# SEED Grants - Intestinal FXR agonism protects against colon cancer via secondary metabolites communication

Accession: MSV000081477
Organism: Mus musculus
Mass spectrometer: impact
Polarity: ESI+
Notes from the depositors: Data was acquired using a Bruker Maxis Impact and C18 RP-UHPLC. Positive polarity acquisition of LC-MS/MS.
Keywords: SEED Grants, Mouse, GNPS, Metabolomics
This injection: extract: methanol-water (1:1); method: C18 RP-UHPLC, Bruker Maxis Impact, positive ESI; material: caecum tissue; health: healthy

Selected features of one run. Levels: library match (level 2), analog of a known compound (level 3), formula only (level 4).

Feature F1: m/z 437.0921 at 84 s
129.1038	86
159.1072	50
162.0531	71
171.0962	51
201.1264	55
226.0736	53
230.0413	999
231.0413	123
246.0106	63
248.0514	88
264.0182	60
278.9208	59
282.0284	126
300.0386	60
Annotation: No confident match or formula.

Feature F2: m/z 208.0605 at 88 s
92.0488	32
116.0494	258	C8H6N+ (loss of C2H4O4)
117.0537	37
134.0597	245	C8H8NO+ (loss of C2H2O3)
135.0637	33
144.0437	493	C9H6NO+ (loss of CH2O2 + H2O)
145.0482	67
148.0392	86	C8H6NO2+ (loss of C2H4O2)
162.0546	999	C9H8NO2+ (loss of CH2O2)
163.0567	110
Annotation: Ion C10H10NO4+, likely [M+H]+ of C10H9NO4; structure open. Likely class: Indoles and derivatives. (p = 1.00).
Possible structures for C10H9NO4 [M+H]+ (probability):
2-(7-hydroxy-2-oxo-1,3-dihydroindol-3-yl)acetic acid, O=C(O)CC1C(=O)Nc2c(O)cccc21: 0.14
2-(6-hydroxy-2-oxo-1,3-dihydroindol-3-yl)acetic acid, O=C(O)CC1C(=O)Nc2cc(O)ccc21: 0.05
2-(5-hydroxy-2-oxo-1,3-dihydroindol-3-yl)acetic acid, O=C(O)CC1C(=O)Nc2ccc(O)cc21 (in silico): 0.03
none of these: 0.78

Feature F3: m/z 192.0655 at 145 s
91.0547	48	C7H7+
104.0484	32	C7H6N+ (loss of C3H4O3)
118.0660	55
128.0491	614	C9H6N+ (loss of CH2O2 + H2O)
129.0519	83
132.0455	161
135.0430	36
146.0596	999	C9H8NO+ (loss of CH2O2)
147.0630	128
Annotation: [M+H]+, C10H9NO3, O=C(O)CC1C(O)=Nc2ccccc21, (2-oxo-2,3-dihydro-1H-indol-3-yl)acetic acid [level 2] The isomer 2-oxo-1,2,3,4-tetrahydroquinoline-4-carboxylic acid (O=C1CC(C(=O)O)c2ccccc2N1) fits about as well. (Indoles and derivatives)

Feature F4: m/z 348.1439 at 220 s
207.0824	176
221.0916	108
225.0909	666	C15H13O2+
229.1201	129
231.0829	108
249.0896	339	C17H13O2+ (loss of CH9NO4)
253.0895	280
267.1010	579	C17H15O3+ (loss of CH7NO3)
271.0932	283
277.0870	315
295.0960	999	C18H15O4+ (loss of 2 H2O + NH3)
296.1002	123
332.2367	107
343.0941	148
Annotation: Ion formula C18H22NO6+; adduct and structure open. (p = 0.98)

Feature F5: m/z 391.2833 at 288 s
133.1001	192	C10H13+
135.1165	144	C10H15+
145.1009	201	C11H13+
147.1159	216	C11H15+
159.1168	429	C12H15+
161.1333	241
173.1321	208	C13H17+
185.1330	181	C14H17+
195.1370	137	C12H19O2+
199.1473	197	C15H19+
213.1637	236	C16H21+
337.2527	134	C24H33O+ (loss of 3 H2O)
355.2625	999	C24H35O2+ (loss of 2 H2O)
356.2665	204
Annotation: Ion C24H39O4+, likely [M+H]+ of C24H38O4; structure open. Likely class: Steroids and steroid derivatives. (p = 0.81).
Possible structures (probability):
CC(CCC(=O)O)C1CCC2C3CC(=O)C4CC(O)CCC4(C)C3CCC12C as [M+H]+: 0.16
3beta,7beta-Dihydroxychol-5-en-24-oic Acid, CC(CCC(=O)O)C1CCC2C3C(O)C=C4CC(O)CCC4(C)C3CCC12C as [M+H]+: 0.06
Muricholic acid, CC(CCC(=O)O)C1CCC2C3C(O)C(O)C4CC(O)CCC4(C)C3CCC12C as [M+H-H2O]+: 0.04
12alpha-hydroxy-3-oxo-5beta-cholan-24-oate, CC(CCC(=O)O)C1CCC2C3CCC4CC(=O)CCC4(C)C3CC(O)C12C as [M+H]+: 0.04
none of these: 0.70

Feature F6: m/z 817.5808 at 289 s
159.1162	39
337.2517	113	C24H33O+
355.2628	999	C24H35O2+
356.2660	241
373.2734	554	C24H37O3+
374.2769	136
Annotation: Ion formula C48H81O10+; adduct and structure open. Likely class: Steroids and steroid derivatives. (p = 1.00).
Possible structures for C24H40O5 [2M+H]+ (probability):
cholic acid, CC(CCC(=O)O)C1CCC2C3C(O)CC4CC(O)CCC4(C)C3CC(O)C12C: 0.30
none of these: 0.70

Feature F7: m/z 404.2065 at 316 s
91.0542	31
93.0699	162	C7H9+
94.0726	34
103.0528	36
105.0698	999	C8H9+
106.0741	76
111.0430	58	C6H7O2+
119.0484	42	C8H7O+
121.0643	878	C8H9O+
122.0695	66
129.0556	75
131.0897	37
147.0647	61	C6H11O4+
Annotation: Ion C22H30NO6+, likely [M+NH4]+ of C22H26O6; structure open. (p = 0.99).
Possible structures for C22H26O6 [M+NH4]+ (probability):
Cc1ccc(C2OC3COC(c4ccc(C)cc4)OC3C(C(O)CO)O2)cc1: 0.46
Cc1ccc(C2OCC(C(O)C(O)C3COC(c4ccc(C)cc4)O3)O2)cc1: 0.08
Cc1ccccc1C1OC2COC(c3ccccc3C)OC2C(C(O)CO)O1: 0.05
Cc1ccc(C2OCC(C3OC(c4ccc(C)cc4)OC3C(O)CO)O2)cc1: 0.05
none of these: 0.36

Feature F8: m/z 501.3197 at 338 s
149.0964	546	C10H13O+
159.1159	373	C12H15+
173.1319	479	C13H17+
175.1483	999	C13H19+
185.1327	869	C14H17+
187.1483	861	C14H19+
199.1468	528	C15H19+
221.1526	397	C14H21O2+
231.1384	514	C15H19O2+
233.1532	779	C15H21O2+
245.1518	525
437.3048	456	C29H41O3+ (loss of CH2O2 + H2O)
455.3131	599
483.3109	752	C30H43O5+ (loss of H2O)
Annotation: Ion formula C30H45O6+; adduct and structure open. (p = 1.00)

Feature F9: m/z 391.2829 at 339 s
145.1017	547	C11H13+
149.1323	159	C11H17+
157.1005	111	C12H13+
159.1163	113	C12H15+
187.1477	114	C14H19+
199.1473	267	C15H19+
201.1641	186	C15H21+
213.1628	204	C16H21+
215.1793	207	C16H23+
309.2573	999	C23H33+ (loss of CH6O4)
310.2593	214
319.2410	123	C24H31+ (loss of H8O4)
337.2505	174
355.2632	474	C24H35O2+ (loss of 2 H2O)
Annotation: Putatively 12-Ketolithocholic acid (C24H38O4, [M+H]+): CC(CCC(=O)O)C1CCC2C3CCC4CC(O)CCC4(C)C3CC(=O)C12C. Belongs to Steroids and steroid derivatives.

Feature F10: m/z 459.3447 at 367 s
119.0885	246
145.1015	276	C11H13+
159.1149	202
161.1316	241	C12H17+
173.1318	336	C13H17+
175.1480	312	C13H19+
177.1622	337
187.1487	999	C14H19+
189.1639	360	C14H21+
199.1483	259	C15H19+
201.1634	411	C15H21+
205.1210	205	C13H17O2+
233.1533	838	C15H21O2+
423.3203	208
Annotation: Ion C29H47O4+, likely [M+H]+ of C29H46O4; structure open. Likely class: Prenol lipids. (p = 0.96)

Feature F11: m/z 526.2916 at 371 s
95.0883	115
107.0883	80
119.0861	222	C9H11+
121.0985	84
131.0842	134
143.0853	125	C11H11+
145.1019	142
147.1165	120	C11H15+
210.1411	105
354.2705	124
383.2628	73
385.2716	999
386.2741	573
387.2879	123	C25H39O3+
Annotation: Fragments are those of a lysophosphatidylethanolamine. Mass fits LPE 22:6, C27H44NO7P, as [M+H]+.

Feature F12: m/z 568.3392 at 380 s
104.1064	115	C5H14NO+
124.9981	40
184.0730	999	C5H15NO4P+
185.0763	52
507.2483	51
568.3379	111	precursor
Annotation: lysophosphatidylcholine; LPC 22:6; C30H50NO7P; [M+H]+. The chain is known only by its carbons and double bonds.

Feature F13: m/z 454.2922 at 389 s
147.1191	123
155.0106	136	C3H8O5P+
161.1341	99
163.1440	111
173.1315	145	C13H17+
189.1630	109	C14H21+
191.1788	107	C14H23+
201.1618	175
227.1823	100
263.1969	87
282.2759	231
313.2733	999	C19H37O3+
314.2790	218
439.3539	128
Annotation: [M+H]+ of LPE 16:0, C21H44NO7P (rule-based lipid annotation). The spectrum gives chain length, not branching or attachment site.

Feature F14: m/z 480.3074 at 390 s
109.1005	66	C8H13+
121.1000	55	C9H13+
135.1169	49	C10H15+
149.1334	50
306.2779	79	C20H36NO+
308.2969	79
337.2726	177	C21H37O3+
338.2761	78
339.2887	999	C21H39O3+
340.2928	186
Annotation: LPE 18:1, C23H46NO7P, [M+H]+; lysophosphatidylethanolamine by its class-specific fragments.

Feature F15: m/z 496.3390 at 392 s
104.1067	134	C5H14NO+
124.9998	49	C2H6O4P+
184.0727	999	C5H15NO4P+
185.0761	60
313.2729	53	C19H37O3+
478.3292	46	C24H49NO6P+ (loss of H2O)
496.3387	137	precursor
Annotation: Fragments are those of a lysophosphatidylcholine. Mass fits LPC 16:0, C24H50NO7P, as [M+H]+.

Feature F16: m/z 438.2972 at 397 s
155.0091	41	C3H8O5P+
266.2841	999	C18H36N+
267.2876	189
284.2945	203	C18H38NO+
285.2985	47
364.2604	58	C18H39NO4P+ (loss of C3H6O2)
438.2985	48	precursor
Annotation: LPE O-16:1, C21H44NO6P, [M+H]+ (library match). The chain is known only by its carbons and double bonds.

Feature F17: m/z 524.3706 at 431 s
104.1070	141	C5H14NO+
124.9993	41	C2H6O4P+
184.0728	999	C5H15NO4P+
185.0763	65
341.3035	87	C21H41O3+
506.3591	43	C26H53NO6P+ (loss of H2O)
524.3704	122	precursor
Annotation: Lipid: LPC 18:0 (C26H54NO7P, [M+H]+).

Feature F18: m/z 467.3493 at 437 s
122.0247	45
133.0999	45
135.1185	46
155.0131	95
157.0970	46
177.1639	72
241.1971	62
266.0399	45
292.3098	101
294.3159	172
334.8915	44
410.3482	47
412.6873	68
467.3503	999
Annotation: Unknown.

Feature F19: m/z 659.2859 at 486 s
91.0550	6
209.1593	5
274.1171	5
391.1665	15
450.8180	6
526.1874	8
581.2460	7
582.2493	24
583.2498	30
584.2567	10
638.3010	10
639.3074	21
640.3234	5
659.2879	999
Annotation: Not annotated.

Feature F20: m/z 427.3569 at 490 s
109.1002	309	C8H13+
119.0846	418	C9H11+
133.1011	445	C10H13+
147.1156	386	C11H15+
159.1159	409	C12H15+
161.1310	546
163.1477	370	C12H19+
175.1478	550	C13H19+
177.1622	369
187.1481	390	C14H19+
189.1640	768	C14H21+
201.1637	999	C15H21+
215.1804	788
409.3451	420	C29H45O+ (loss of H2O)
Annotation: Ion formula C29H47O2+; adduct and structure open. (p = 1.00)

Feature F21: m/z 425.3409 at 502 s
133.1002	418	C10H13+
135.1167	371	C10H15+
147.1177	533
159.1165	482	C12H15+
161.1321	566	C12H17+
163.1476	415	C12H19+
175.1501	374
177.1617	419
187.1477	529	C14H19+
201.1632	999	C15H21+
203.1787	400	C15H23+
205.1604	405
215.1772	515
407.3283	495
Annotation: Ion formula C29H45O2+; adduct and structure open. (p = 1.00)
